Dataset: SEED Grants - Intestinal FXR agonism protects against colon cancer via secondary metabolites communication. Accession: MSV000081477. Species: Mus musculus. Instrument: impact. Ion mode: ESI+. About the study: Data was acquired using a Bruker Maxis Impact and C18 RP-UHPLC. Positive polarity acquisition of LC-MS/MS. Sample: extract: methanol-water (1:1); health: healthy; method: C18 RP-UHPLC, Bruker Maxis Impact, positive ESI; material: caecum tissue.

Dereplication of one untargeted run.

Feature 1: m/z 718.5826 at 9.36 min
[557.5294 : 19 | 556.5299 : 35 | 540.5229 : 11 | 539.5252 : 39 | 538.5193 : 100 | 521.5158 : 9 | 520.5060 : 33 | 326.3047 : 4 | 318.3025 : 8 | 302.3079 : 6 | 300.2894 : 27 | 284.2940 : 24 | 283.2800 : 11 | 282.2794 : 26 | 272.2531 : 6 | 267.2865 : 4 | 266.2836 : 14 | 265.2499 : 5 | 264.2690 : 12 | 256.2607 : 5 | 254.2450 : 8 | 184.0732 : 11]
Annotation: Likely formula C40H79NO9 ([M+H]+, ion C40H80NO9+). Likely class: Fatty Acyls.
Peak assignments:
  557.5294 C38H69O2+
  556.5299 C34H70NO4+
  538.5193 C34H68NO3+
  520.5060 C34H66NO2+
  326.3047 C20H40NO2+
  300.2894 C18H38NO2+
  284.2940 C18H38NO+
  282.2794 C18H36NO+
  266.2836 C18H36N+
  264.2690 C18H34N+
  184.0732 C9H12O4+•

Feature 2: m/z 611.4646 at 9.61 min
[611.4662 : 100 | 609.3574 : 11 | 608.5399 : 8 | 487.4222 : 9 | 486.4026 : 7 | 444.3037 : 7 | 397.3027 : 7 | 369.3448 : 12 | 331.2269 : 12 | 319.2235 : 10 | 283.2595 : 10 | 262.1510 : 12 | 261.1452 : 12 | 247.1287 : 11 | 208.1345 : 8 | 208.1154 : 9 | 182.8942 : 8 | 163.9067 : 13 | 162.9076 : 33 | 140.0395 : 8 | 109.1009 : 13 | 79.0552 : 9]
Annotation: No annotation.

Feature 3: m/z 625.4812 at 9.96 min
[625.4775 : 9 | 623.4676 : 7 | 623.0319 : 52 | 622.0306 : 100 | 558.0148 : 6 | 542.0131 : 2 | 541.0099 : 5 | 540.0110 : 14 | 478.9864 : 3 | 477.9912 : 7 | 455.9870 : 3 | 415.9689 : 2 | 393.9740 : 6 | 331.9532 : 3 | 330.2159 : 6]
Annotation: Not annotated.

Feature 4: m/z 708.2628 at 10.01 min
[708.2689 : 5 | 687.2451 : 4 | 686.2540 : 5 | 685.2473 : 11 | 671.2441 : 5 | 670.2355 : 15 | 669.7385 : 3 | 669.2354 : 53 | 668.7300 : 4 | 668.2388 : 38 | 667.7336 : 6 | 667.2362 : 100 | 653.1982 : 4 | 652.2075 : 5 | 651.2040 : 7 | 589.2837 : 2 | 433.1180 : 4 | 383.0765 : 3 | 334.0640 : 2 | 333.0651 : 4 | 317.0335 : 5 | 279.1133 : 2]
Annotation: Unknown.

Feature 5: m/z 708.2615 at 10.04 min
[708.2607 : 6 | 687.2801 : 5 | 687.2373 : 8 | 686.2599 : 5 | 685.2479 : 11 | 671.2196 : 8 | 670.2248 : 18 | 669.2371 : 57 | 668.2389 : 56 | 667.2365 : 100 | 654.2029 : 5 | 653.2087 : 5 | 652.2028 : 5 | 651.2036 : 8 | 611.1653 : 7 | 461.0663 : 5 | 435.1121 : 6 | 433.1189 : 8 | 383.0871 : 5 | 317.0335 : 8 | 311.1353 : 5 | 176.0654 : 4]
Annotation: No annotation.

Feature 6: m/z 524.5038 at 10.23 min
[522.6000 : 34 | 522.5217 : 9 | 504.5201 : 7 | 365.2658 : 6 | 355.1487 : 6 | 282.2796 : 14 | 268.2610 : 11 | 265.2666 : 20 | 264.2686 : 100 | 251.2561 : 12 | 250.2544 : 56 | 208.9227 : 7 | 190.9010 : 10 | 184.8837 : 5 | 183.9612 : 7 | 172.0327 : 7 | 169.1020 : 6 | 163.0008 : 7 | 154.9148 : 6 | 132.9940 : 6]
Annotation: ceramide; Cer 33:1;O2; C33H65NO3; [M+H]+.
Peak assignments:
  282.2796 C18H36NO+
  264.2686 C18H34N+
